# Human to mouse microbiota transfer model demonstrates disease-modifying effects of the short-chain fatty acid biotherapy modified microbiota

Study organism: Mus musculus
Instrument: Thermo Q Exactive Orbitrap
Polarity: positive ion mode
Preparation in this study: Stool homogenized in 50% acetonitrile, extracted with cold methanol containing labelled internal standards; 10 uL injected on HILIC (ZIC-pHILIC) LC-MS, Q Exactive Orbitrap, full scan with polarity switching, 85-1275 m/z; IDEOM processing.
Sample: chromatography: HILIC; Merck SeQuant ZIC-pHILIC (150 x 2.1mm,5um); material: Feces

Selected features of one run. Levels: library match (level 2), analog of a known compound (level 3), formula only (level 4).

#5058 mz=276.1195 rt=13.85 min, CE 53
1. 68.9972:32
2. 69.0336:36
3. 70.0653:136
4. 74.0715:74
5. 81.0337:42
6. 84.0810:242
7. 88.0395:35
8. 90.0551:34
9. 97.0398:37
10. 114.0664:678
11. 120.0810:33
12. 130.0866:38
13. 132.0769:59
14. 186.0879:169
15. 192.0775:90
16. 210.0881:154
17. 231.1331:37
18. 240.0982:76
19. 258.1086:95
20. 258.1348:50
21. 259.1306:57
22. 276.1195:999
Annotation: Best ion formula, uncertain: C10H18N3O6+.
Annotated peaks: m/z 68.9972 C3HO2+; m/z 69.0336 C4H5O+; m/z 70.0653 C4H8N+; m/z 81.0337 C5H5O+; m/z 84.0810 C5H10N+; m/z 88.0395 C3H6NO2+; m/z 90.0551 C3H8NO2+; m/z 97.0398 C4H5N2O+; m/z 114.0664 C4H8N3O+; m/z 120.0810 C8H10N+; m/z 130.0866 C6H12NO2+; m/z 132.0769 C4H10N3O2+; m/z 186.0879 C7H12N3O3+ loss of C3H6O3; m/z 192.0775 C9H10N3O2+ loss of CH8O4; m/z 210.0881 C9H12N3O3+ loss of CH6O3; m/z 240.0982 C10H14N3O4+ loss of 2 H2O; m/z 258.1086 C10H16N3O5+ loss of H2O; m/z 276.1195 precursor

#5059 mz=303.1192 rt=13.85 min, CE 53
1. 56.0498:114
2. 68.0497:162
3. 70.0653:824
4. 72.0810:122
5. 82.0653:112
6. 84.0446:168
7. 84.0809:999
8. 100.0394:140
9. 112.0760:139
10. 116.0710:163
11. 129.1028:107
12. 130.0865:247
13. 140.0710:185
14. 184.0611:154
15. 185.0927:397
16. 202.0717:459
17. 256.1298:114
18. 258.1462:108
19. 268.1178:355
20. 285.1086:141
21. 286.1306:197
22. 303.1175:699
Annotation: Composition C12H19N2O7+; not identified further. Class: Carboxylic acids and derivatives.
Annotated peaks: m/z 56.0498 C3H6N+; m/z 68.0497 C4H6N+; m/z 70.0653 C4H8N+; m/z 72.0810 C4H10N+; m/z 82.0653 C5H8N+; m/z 84.0446 C4H6NO+; m/z 84.0809 C5H10N+; m/z 100.0394 C4H6NO2+; m/z 112.0760 C6H10NO+; m/z 116.0710 C5H10NO2+; m/z 129.1028 C6H13N2O+; m/z 130.0865 C6H12NO2+; m/z 140.0710 C7H10NO2+; m/z 184.0611 C8H10NO4+; m/z 185.0927 C8H13N2O3+; m/z 202.0717 C8H12NO5+; m/z 285.1086 C12H17N2O6+ loss of H2O; m/z 303.1175 precursor

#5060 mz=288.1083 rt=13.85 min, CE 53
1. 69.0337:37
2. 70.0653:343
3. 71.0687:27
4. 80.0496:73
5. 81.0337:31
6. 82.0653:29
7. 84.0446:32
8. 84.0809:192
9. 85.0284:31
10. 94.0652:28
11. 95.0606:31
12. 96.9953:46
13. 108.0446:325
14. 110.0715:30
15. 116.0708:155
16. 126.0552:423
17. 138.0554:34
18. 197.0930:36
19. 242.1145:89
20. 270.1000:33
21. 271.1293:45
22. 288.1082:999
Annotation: Composition C12H18NO7+; not identified further. Another ion of the same compound would help confirm this.
Annotated peaks: m/z 69.0337 C4H5O+; m/z 70.0653 C4H8N+; m/z 80.0496 C5H6N+; m/z 81.0337 C5H5O+; m/z 82.0653 C5H8N+; m/z 84.0446 C4H6NO+; m/z 84.0809 C5H10N+; m/z 85.0284 C4H5O2+; m/z 94.0652 C6H8N+; m/z 108.0446 C6H6NO+; m/z 116.0708 C5H10NO2+; m/z 126.0552 C6H8NO2+; m/z 138.0554 C7H8NO2+; m/z 288.1082 precursor

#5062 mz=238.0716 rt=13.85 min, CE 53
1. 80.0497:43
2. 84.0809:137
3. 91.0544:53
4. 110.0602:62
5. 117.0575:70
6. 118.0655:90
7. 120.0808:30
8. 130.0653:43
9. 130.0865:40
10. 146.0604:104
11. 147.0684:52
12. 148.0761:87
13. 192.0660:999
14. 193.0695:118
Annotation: C11H12NO5+; most likely C11H11NO5 as [M+H]+. No structure assigned.
Candidates for C11H11NO5 [M+H]+, with the chance of each: N-(carboxycarbonyl)-phenylalanine, O=C(O)C(=O)NC(Cc1ccccc1)C(=O)O 0.17; other 0.83
Annotated peaks: m/z 80.0497 C5H6N+; m/z 91.0544 C7H7+; m/z 110.0602 C6H8NO+; m/z 118.0655 C8H8N+; m/z 130.0653 C9H8N+; m/z 146.0604 C9H8NO+ loss of C2H4O4; m/z 148.0761 C9H10NO+ loss of C2H2O4; m/z 192.0660 C10H10NO3+ loss of CH2O2

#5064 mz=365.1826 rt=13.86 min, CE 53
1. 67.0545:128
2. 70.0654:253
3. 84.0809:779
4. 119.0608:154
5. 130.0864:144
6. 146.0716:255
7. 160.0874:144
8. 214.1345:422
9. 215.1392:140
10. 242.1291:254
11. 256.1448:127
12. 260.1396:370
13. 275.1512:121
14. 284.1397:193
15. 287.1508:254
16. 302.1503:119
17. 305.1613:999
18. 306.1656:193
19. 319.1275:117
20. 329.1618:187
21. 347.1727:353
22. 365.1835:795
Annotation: C17H25N4O5+; most likely C17H24N4O5 as [M+H]+. No structure assigned.
Annotated peaks: m/z 67.0545 C5H7+; m/z 70.0654 C4H8N+; m/z 84.0809 C5H10N+; m/z 119.0608 C7H7N2+; m/z 130.0864 C6H12NO2+; m/z 146.0716 C8H8N3+; m/z 160.0874 C9H10N3+; m/z 214.1345 C13H16N3+; m/z 242.1291 C14H16N3O+; m/z 256.1448 C15H18N3O+; m/z 260.1396 C14H18N3O2+; m/z 275.1512 C14H19N4O2+ loss of C3H6O3; m/z 284.1397 C16H18N3O2+ loss of CH7NO3; m/z 287.1508 C15H19N4O2+ loss of C2H6O3; m/z 302.1503 C16H20N3O3+ loss of CH5NO2; m/z 305.1613 C15H21N4O3+ loss of C2H4O2; m/z 329.1618 C17H21N4O3+ loss of 2 H2O; m/z 347.1727 C17H23N4O4+ loss of H2O; m/z 365.1835 precursor

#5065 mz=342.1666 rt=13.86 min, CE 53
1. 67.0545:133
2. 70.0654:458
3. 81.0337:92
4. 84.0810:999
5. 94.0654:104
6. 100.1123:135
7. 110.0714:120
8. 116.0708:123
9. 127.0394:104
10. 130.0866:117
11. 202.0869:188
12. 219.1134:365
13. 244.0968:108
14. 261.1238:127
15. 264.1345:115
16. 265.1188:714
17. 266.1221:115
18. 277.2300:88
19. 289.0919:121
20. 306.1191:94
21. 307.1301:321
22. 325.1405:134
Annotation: Best ion formula, uncertain: C15H24N3O6+.
Annotated peaks: m/z 67.0545 C5H7+; m/z 70.0654 C4H8N+; m/z 81.0337 C5H5O+; m/z 84.0810 C5H10N+; m/z 94.0654 C6H8N+; m/z 100.1123 C6H14N+; m/z 110.0714 C5H8N3+; m/z 116.0708 C5H10NO2+; m/z 127.0394 C6H7O3+; m/z 130.0866 C6H12NO2+; m/z 202.0869 C12H12NO2+; m/z 219.1134 C12H15N2O2+; m/z 244.0968 C14H14NO3+ loss of CH10N2O3; m/z 261.1238 C14H17N2O3+ loss of CH7NO3; m/z 264.1345 C13H18N3O3+ loss of C2H6O3; m/z 265.1188 C13H17N2O4+ loss of C2H7NO2; m/z 307.1301 C15H19N2O5+ loss of H2O + NH3; m/z 325.1405 C15H21N2O6+ loss of NH3

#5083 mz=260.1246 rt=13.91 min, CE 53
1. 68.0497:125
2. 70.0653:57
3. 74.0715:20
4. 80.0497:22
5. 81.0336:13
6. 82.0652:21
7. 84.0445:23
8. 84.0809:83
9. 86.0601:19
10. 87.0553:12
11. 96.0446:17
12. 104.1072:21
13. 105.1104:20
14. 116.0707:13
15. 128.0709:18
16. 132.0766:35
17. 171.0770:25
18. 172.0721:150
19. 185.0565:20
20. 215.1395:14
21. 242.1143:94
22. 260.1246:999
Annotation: Composition C10H18N3O5+; not identified further.
Annotated peaks: m/z 68.0497 C4H6N+; m/z 70.0653 C4H8N+; m/z 80.0497 C5H6N+; m/z 81.0336 C5H5O+; m/z 82.0652 C5H8N+; m/z 84.0445 C4H6NO+; m/z 84.0809 C5H10N+; m/z 86.0601 C4H8NO+; m/z 87.0553 C3H7N2O+; m/z 96.0446 C5H6NO+; m/z 104.1072 C5H14NO+; m/z 116.0707 C5H10NO2+; m/z 128.0709 C6H10NO2+; m/z 132.0766 C4H10N3O2+; m/z 171.0770 C7H11N2O3+ loss of C3H7NO2; m/z 172.0721 C6H10N3O3+ loss of C4H8O2; m/z 185.0565 C7H9N2O4+ loss of C3H9NO; m/z 242.1143 C10H16N3O4+ loss of H2O; m/z 260.1246 precursor

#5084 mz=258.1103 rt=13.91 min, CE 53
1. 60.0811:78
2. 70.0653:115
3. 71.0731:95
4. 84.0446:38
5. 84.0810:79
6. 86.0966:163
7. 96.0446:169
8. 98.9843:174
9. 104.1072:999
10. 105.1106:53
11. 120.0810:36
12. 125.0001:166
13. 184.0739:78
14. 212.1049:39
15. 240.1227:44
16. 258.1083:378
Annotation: [M+H]+ of C8H20NO6P. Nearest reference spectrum Glycero-3-phosphocholine, P(=O)([O-])(OCC[N+](C)(C)C)OCC(O)CO; the fit is partial, so an isomer is as likely.
Annotated peaks: m/z 60.0811 C3H10N+; m/z 86.0966 C5H12N+; m/z 98.9843 H4O4P+; m/z 104.1072 C5H14NO+; m/z 125.0001 C2H6O4P+; m/z 184.0739 C5H15NO4P+ loss of C3H6O2; m/z 258.1083 precursor

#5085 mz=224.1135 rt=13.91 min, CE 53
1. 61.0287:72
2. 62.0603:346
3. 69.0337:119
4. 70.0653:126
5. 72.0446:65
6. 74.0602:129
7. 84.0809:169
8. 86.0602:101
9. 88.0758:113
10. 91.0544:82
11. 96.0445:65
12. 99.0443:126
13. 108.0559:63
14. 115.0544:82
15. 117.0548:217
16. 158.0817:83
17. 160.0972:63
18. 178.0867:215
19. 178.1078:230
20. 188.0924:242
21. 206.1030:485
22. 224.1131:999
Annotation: C8H18NO6+; most likely C8H17NO6 as [M+H]+. No structure assigned. Class: Carboxylic acids and derivatives.
Candidates for C8H17NO6 [M+H]+, with the chance of each: CC(NCC(O)C(O)C(O)CO)C(=O)O 0.21; O=C(O)C(CC(O)C(O)CO)NCCO (in silico) 0.04; CC(O)C(OC(CO)OCCN)C(=O)O 0.04; other 0.71
Annotated peaks: m/z 61.0287 C2H5O2+; m/z 62.0603 C2H8NO+; m/z 69.0337 C4H5O+; m/z 70.0653 C4H8N+; m/z 72.0446 C3H6NO+; m/z 74.0602 C3H8NO+; m/z 84.0809 C5H10N+; m/z 86.0602 C4H8NO+; m/z 88.0758 C4H10NO+; m/z 91.0544 C7H7+; m/z 96.0445 C5H6NO+; m/z 99.0443 C5H7O2+; m/z 117.0548 C5H9O3+; m/z 158.0817 C7H12NO3+ loss of CH6O3; m/z 160.0972 C7H14NO3+ loss of CH2O2 + H2O; m/z 178.1078 C7H16NO4+ loss of CH2O2; m/z 188.0924 C8H14NO4+ loss of 2 H2O; m/z 206.1030 C8H16NO5+ loss of H2O; m/z 224.1131 precursor

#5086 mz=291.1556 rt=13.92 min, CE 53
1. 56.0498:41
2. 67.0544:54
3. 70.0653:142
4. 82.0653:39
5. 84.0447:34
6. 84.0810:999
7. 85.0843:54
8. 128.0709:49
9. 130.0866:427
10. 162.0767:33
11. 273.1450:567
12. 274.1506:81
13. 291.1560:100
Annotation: Composition C12H23N2O6+; not identified further. Class: Carboxylic acids and derivatives.
Annotated peaks: m/z 56.0498 C3H6N+; m/z 67.0544 C5H7+; m/z 70.0653 C4H8N+; m/z 84.0810 C5H10N+; m/z 128.0709 C6H10NO2+; m/z 130.0866 C6H12NO2+; m/z 273.1450 C12H21N2O5+ loss of H2O; m/z 291.1560 precursor

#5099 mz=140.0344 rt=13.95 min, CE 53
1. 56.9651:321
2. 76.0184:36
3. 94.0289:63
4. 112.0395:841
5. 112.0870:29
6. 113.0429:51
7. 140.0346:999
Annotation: C6H6NO3+; most likely C6H5NO3 as [M+H]+. No structure assigned. Class: Pyridines and derivatives.
Candidates for C6H5NO3 [M+H]+, with the chance of each: 5-Hydroxypicolinic acid, O=C(O)c1ccc(O)cn1 0.41; (5-hydroxy-2-pyridinyl) formate, O=COc1ccc(O)cn1 0.05; 5-hydroxy-6-oxo-1H-pyridine-2-carbaldehyde, O=Cc1ccc(O)c(=O)[nH]1 0.04; other 0.50
Annotated peaks: m/z 94.0289 C5H4NO+ loss of CH2O2; m/z 112.0395 C5H6NO2+ loss of CO; m/z 140.0346 precursor

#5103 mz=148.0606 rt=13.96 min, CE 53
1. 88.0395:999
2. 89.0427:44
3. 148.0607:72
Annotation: Composition C5H10NO4+; not identified further. Class: Carboxylic acids and derivatives.
Annotated peaks: m/z 88.0395 C3H6NO2+ loss of C2H4O2; m/z 148.0607 precursor

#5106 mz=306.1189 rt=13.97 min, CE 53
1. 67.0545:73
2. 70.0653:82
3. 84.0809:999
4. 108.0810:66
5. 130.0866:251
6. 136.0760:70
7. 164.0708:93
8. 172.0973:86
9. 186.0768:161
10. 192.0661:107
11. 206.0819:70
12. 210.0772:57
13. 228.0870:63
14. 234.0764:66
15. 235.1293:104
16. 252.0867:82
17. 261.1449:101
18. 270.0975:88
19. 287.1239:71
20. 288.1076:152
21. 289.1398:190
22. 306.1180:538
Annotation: Composition C12H20NO8+; not identified further.
Annotated peaks: m/z 67.0545 C5H7+; m/z 70.0653 C4H8N+; m/z 84.0809 C5H10N+; m/z 108.0810 C7H10N+; m/z 130.0866 C6H12NO2+; m/z 136.0760 C8H10NO+; m/z 164.0708 C9H10NO2+; m/z 172.0973 C8H14NO3+; m/z 186.0768 C8H12NO4+; m/z 192.0661 C10H10NO3+; m/z 206.0819 C11H12NO3+; m/z 210.0772 C10H12NO4+ loss of C2H8O4; m/z 228.0870 C10H14NO5+ loss of C2H6O3; m/z 234.0764 C12H12NO4+ loss of H8O4; m/z 252.0867 C12H14NO5+ loss of 3 H2O; m/z 270.0975 C12H16NO6+ loss of 2 H2O; m/z 288.1076 C12H18NO7+ loss of H2O; m/z 306.1180 precursor

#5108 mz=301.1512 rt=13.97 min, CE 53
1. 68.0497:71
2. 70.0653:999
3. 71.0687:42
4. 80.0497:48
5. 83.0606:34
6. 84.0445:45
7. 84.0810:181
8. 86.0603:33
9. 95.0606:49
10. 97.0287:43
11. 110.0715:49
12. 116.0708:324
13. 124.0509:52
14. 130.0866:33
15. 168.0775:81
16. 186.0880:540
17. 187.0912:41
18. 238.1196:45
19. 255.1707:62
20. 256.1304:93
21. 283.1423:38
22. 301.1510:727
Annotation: C12H21N4O5+; most likely C12H20N4O5 as [M+H]+. No structure assigned. Class: Carboxylic acids and derivatives.
Candidates for C12H20N4O5 [M+H]+, with the chance of each: NC(CCCN=C1NC(=O)C(CC=C(O)CO)N1)C(=O)O (in silico) 0.11; other 0.89
Annotated peaks: m/z 68.0497 C4H6N+; m/z 70.0653 C4H8N+; m/z 80.0497 C5H6N+; m/z 84.0445 C4H6NO+; m/z 84.0810 C5H10N+; m/z 95.0606 C5H7N2+; m/z 97.0287 C5H5O2+; m/z 110.0715 C5H8N3+; m/z 116.0708 C5H10NO2+; m/z 124.0509 C5H6N3O+; m/z 168.0775 C7H10N3O2+; m/z 186.0880 C7H12N3O3+; m/z 238.1196 C11H16N3O3+ loss of CH5NO2; m/z 256.1304 C11H18N3O4+ loss of CH3NO; m/z 301.1510 precursor

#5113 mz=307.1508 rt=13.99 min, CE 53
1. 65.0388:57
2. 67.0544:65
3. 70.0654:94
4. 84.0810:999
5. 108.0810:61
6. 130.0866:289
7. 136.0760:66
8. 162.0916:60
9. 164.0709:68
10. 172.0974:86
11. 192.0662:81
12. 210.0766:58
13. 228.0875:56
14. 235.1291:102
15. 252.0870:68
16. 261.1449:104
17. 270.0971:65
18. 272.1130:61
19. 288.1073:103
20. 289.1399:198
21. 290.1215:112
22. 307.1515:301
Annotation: C12H23N2O7+; most likely C12H22N2O7 as [M+H]+. No structure assigned.
Annotated peaks: m/z 65.0388 C5H5+; m/z 67.0544 C5H7+; m/z 70.0654 C4H8N+; m/z 84.0810 C5H10N+; m/z 108.0810 C7H10N+; m/z 130.0866 C6H12NO2+; m/z 136.0760 C8H10NO+; m/z 162.0916 C10H12NO+; m/z 164.0709 C9H10NO2+; m/z 172.0974 C8H14NO3+; m/z 192.0662 C10H10NO3+; m/z 210.0766 C10H12NO4+ loss of C2H11NO3; m/z 228.0875 C10H14NO5+ loss of C2H9NO2; m/z 235.1291 C9H19N2O5+ loss of C3H4O2; m/z 261.1449 C11H21N2O5+ loss of CH2O2; m/z 272.1130 C12H18NO6+ loss of H2O + NH3; m/z 289.1399 C12H21N2O6+ loss of H2O; m/z 307.1515 precursor

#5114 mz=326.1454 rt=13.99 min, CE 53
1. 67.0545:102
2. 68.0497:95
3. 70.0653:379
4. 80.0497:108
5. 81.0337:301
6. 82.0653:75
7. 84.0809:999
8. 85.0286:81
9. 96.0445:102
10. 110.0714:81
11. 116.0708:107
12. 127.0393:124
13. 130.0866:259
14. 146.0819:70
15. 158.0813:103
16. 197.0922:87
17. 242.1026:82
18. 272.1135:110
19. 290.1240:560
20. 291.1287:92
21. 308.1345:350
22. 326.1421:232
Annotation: C12H24NO9+; most likely C12H23NO9 as [M+H]+. No structure assigned.
Annotated peaks: m/z 67.0545 C5H7+; m/z 68.0497 C4H6N+; m/z 70.0653 C4H8N+; m/z 80.0497 C5H6N+; m/z 81.0337 C5H5O+; m/z 82.0653 C5H8N+; m/z 84.0809 C5H10N+; m/z 85.0286 C4H5O2+; m/z 96.0445 C5H6NO+; m/z 116.0708 C5H10NO2+; m/z 127.0393 C6H7O3+; m/z 130.0866 C6H12NO2+; m/z 146.0819 C6H12NO3+; m/z 158.0813 C7H12NO3+; m/z 242.1026 C11H16NO5+ loss of CH8O4; m/z 272.1135 C12H18NO6+ loss of 3 H2O; m/z 290.1240 C12H20NO7+ loss of 2 H2O; m/z 308.1345 C12H22NO8+ loss of H2O; m/z 326.1421 precursor

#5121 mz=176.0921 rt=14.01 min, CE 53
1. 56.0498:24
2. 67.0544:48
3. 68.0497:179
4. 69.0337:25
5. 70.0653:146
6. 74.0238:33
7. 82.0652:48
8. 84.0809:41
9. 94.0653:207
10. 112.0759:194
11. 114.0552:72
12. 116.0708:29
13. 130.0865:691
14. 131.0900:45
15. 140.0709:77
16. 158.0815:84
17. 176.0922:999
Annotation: C7H14NO4+; most likely C7H13NO4 as [M+H]+. No structure assigned. Class: Carboxylic acids and derivatives.
Candidates for C7H13NO4 [M+H]+, with the chance of each: 4-hydroxy-6-(hydroxymethyl)piperidine-2-carboxylic acid, O=C(O)C1CC(O)CC(CO)N1 0.06; O=C(O)C1CCC(C(O)CO)N1 (in silico) 0.05; O=C(O)C1CC(O)C(CCO)N1 (in silico) 0.04; other 0.85
Annotated peaks: m/z 67.0544 C5H7+; m/z 68.0497 C4H6N+; m/z 70.0653 C4H8N+; m/z 74.0238 C2H4NO2+; m/z 82.0652 C5H8N+ loss of C2H6O4; m/z 84.0809 C5H10N+ loss of C2H4O4; m/z 94.0653 C6H8N+ loss of CH6O4; m/z 112.0759 C6H10NO+ loss of CH2O2 + H2O; m/z 114.0552 C5H8NO2+ loss of C2H6O2; m/z 116.0708 C5H10NO2+ loss of C2H4O2; m/z 130.0865 C6H12NO2+ loss of CH2O2; m/z 140.0709 C7H10NO2+ loss of 2 H2O; m/z 158.0815 C7H12NO3+ loss of H2O; m/z 176.0922 precursor

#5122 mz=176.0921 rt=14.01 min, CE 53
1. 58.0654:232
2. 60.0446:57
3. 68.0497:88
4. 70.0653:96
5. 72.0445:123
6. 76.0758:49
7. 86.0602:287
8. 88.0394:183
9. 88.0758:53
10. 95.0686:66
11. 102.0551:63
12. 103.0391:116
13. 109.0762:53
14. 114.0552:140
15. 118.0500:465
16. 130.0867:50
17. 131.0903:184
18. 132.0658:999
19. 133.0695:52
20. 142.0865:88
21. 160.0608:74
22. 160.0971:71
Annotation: C7H14NO4+; most likely C7H13NO4 as [M+H]+. No structure assigned.
Annotated peaks: m/z 58.0654 C3H8N+; m/z 60.0446 C2H6NO+; m/z 68.0497 C4H6N+; m/z 70.0653 C4H8N+; m/z 72.0445 C3H6NO+; m/z 76.0758 C3H10NO+; m/z 86.0602 C4H8NO+ loss of C3H6O3; m/z 88.0394 C3H6NO2+ loss of C4H8O2; m/z 88.0758 C4H10NO+ loss of C3H4O3; m/z 102.0551 C4H8NO2+ loss of C3H6O2; m/z 103.0391 C4H7O3+ loss of C3H7NO; m/z 114.0552 C5H8NO2+ loss of C2H6O2; m/z 118.0500 C4H8NO3+ loss of C3H6O; m/z 130.0867 C6H12NO2+ loss of CH2O2; m/z 132.0658 C5H10NO3+ loss of C2H4O; m/z 160.0608 C6H10NO4+ loss of CH4

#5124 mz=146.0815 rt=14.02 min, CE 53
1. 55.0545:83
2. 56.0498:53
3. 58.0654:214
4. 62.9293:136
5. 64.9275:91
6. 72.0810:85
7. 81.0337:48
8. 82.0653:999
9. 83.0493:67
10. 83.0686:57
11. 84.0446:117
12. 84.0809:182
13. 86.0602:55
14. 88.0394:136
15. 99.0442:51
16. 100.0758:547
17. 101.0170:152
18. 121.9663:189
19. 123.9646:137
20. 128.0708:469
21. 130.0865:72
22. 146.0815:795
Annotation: C6H12NO3+; most likely C6H11NO3 as [M+H]+. No structure assigned.
Candidates for C6H11NO3 [M+H]+, with the chance of each: 2-amino-5-hydroxyhex-5-enoic acid, C=C(O)CCC(N)C(=O)O 0.15; O=C(O)C1CCC(O)CN1 0.06; O=C(O)C1CC(O)CCN1 0.04; other 0.75
Annotated peaks: m/z 55.0545 C4H7+ loss of C2H5NO3; m/z 56.0498 C3H6N+ loss of C3H6O3; m/z 58.0654 C3H8N+ loss of C3H4O3; m/z 72.0810 C4H10N+ loss of C2H2O3; m/z 81.0337 C5H5O+ loss of CH7NO2; m/z 82.0653 C5H8N+ loss of CH2O2 + H2O; m/z 83.0493 C5H7O+ loss of CH5NO2; m/z 84.0446 C4H6NO+ loss of C2H6O2; m/z 84.0809 C5H10N+ loss of CH2O3; m/z 86.0602 C4H8NO+ loss of C2H4O2; m/z 88.0394 C3H6NO2+ loss of C3H6O; m/z 99.0442 C5H7O2+ loss of CH5NO; m/z 100.0758 C5H10NO+ loss of CH2O2; m/z 128.0708 C6H10NO2+ loss of H2O; m/z 146.0815 precursor

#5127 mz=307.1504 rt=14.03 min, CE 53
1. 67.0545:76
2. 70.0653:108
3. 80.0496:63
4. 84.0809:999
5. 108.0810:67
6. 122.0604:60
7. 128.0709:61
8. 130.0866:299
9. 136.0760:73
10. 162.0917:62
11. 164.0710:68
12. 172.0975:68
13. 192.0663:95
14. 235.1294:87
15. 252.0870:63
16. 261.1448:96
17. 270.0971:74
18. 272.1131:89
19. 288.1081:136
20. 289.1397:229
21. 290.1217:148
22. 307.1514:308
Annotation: C12H23N2O7+; most likely C12H22N2O7 as [M+H]+. No structure assigned.
Annotated peaks: m/z 67.0545 C5H7+; m/z 70.0653 C4H8N+; m/z 80.0496 C5H6N+; m/z 84.0809 C5H10N+; m/z 108.0810 C7H10N+; m/z 122.0604 C7H8NO+; m/z 128.0709 C6H10NO2+; m/z 130.0866 C6H12NO2+; m/z 136.0760 C8H10NO+; m/z 162.0917 C10H12NO+; m/z 164.0710 C9H10NO2+; m/z 172.0975 C8H14NO3+; m/z 192.0663 C10H10NO3+; m/z 235.1294 C9H19N2O5+ loss of C3H4O2; m/z 261.1448 C11H21N2O5+ loss of CH2O2; m/z 272.1131 C12H18NO6+ loss of H2O + NH3; m/z 289.1397 C12H21N2O6+ loss of H2O; m/z 307.1514 precursor

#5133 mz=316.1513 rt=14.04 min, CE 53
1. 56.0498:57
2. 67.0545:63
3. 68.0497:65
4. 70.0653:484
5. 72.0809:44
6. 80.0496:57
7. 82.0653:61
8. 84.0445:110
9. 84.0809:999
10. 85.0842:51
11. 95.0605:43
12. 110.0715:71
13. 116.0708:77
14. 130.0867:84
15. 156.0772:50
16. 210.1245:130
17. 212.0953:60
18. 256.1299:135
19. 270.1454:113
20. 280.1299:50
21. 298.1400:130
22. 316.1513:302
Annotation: C13H22N3O6+; most likely C13H21N3O6 as [M+H]+. No structure assigned.
Candidates for C13H21N3O6 [M+H]+, with the chance of each: Trofinetide, CC1(C(=O)NC(CCC(=O)O)C(=O)O)CCCN1C(=O)CN 0.32; other 0.68
Annotated peaks: m/z 56.0498 C3H6N+; m/z 67.0545 C5H7+; m/z 68.0497 C4H6N+; m/z 70.0653 C4H8N+; m/z 72.0809 C4H10N+; m/z 80.0496 C5H6N+; m/z 82.0653 C5H8N+; m/z 84.0445 C4H6NO+; m/z 84.0809 C5H10N+; m/z 95.0605 C5H7N2+; m/z 110.0715 C5H8N3+; m/z 116.0708 C5H10NO2+; m/z 130.0867 C6H12NO2+; m/z 156.0772 C6H10N3O2+; m/z 210.1245 C10H16N3O2+; m/z 256.1299 C11H18N3O4+ loss of C2H4O2; m/z 270.1454 C12H20N3O4+ loss of CH2O2; m/z 280.1299 C13H18N3O4+ loss of 2 H2O; m/z 298.1400 C13H20N3O5+ loss of H2O; m/z 316.1513 precursor

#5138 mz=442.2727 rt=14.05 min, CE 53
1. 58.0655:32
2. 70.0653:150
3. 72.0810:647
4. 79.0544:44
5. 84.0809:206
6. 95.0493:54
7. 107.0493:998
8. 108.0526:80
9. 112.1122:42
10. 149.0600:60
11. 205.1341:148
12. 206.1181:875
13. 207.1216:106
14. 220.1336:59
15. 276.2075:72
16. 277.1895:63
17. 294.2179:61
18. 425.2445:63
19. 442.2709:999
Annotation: C25H36N3O4+; most likely C25H35N3O4 as [M+H]+. No structure assigned. Class: Phenols.
Candidates for C25H35N3O4 [M+H]+, with the chance of each: NCCCCN(CCCNC(=O)CCc1ccc(O)cc1)C(=O)CCc1ccc(O)cc1 (in silico) 0.17; O=C(CCc1ccc(O)cc1)NCCCCNCCCNC(=O)CCc1ccc(O)cc1 (in silico) 0.03; other 0.80
Annotated peaks: m/z 70.0653 C4H8N+; m/z 72.0810 C4H10N+; m/z 79.0544 C6H7+; m/z 84.0809 C5H10N+; m/z 95.0493 C6H7O+; m/z 107.0493 C7H7O+; m/z 112.1122 C7H14N+; m/z 149.0600 C9H9O2+; m/z 205.1341 C12H17N2O+; m/z 206.1181 C12H16NO2+; m/z 220.1336 C13H18NO2+; m/z 276.2075 C16H26N3O+; m/z 294.2179 C16H28N3O2+; m/z 425.2445 C25H33N2O4+ loss of NH3; m/z 442.2709 precursor

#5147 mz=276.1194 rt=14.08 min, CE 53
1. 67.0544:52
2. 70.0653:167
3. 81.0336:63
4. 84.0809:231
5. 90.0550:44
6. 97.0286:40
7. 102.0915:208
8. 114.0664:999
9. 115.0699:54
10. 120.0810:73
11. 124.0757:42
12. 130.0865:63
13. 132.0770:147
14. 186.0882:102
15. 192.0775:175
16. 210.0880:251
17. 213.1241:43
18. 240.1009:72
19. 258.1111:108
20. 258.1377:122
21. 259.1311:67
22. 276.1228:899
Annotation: No annotation.

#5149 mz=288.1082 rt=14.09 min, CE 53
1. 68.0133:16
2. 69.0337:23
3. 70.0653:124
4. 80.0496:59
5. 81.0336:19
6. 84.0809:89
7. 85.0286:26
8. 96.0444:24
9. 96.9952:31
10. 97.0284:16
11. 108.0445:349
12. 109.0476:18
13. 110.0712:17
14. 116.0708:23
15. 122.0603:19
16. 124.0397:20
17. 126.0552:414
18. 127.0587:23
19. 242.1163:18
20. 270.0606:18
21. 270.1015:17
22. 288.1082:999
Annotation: Composition C12H18NO7+; not identified further.
Annotated peaks: m/z 69.0337 C4H5O+; m/z 70.0653 C4H8N+; m/z 80.0496 C5H6N+; m/z 81.0336 C5H5O+; m/z 84.0809 C5H10N+; m/z 85.0286 C4H5O2+; m/z 96.0444 C5H6NO+; m/z 108.0445 C6H6NO+; m/z 116.0708 C5H10NO2+; m/z 122.0603 C7H8NO+; m/z 124.0397 C6H6NO2+; m/z 126.0552 C6H8NO2+; m/z 288.1082 precursor

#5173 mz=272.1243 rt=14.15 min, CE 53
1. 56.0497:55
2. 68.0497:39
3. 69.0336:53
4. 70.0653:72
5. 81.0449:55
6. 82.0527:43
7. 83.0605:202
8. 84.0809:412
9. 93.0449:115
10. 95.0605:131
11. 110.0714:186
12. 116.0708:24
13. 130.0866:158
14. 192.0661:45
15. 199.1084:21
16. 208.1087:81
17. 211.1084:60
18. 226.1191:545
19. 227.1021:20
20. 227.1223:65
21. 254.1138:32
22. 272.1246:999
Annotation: Composition C11H18N3O5+; not identified further.
Annotated peaks: m/z 56.0497 C3H6N+; m/z 68.0497 C4H6N+; m/z 69.0336 C4H5O+; m/z 70.0653 C4H8N+; m/z 81.0449 C4H5N2+; m/z 83.0605 C4H7N2+; m/z 84.0809 C5H10N+; m/z 93.0449 C5H5N2+; m/z 95.0605 C5H7N2+; m/z 110.0714 C5H8N3+; m/z 116.0708 C5H10NO2+; m/z 130.0866 C6H12NO2+; m/z 192.0661 C10H10NO3+ loss of CH8N2O2; m/z 208.1087 C10H14N3O2+ loss of CH2O2 + H2O; m/z 211.1084 C10H15N2O3+ loss of CH3NO2; m/z 226.1191 C10H16N3O3+ loss of CH2O2; m/z 254.1138 C11H16N3O4+ loss of H2O; m/z 272.1246 precursor
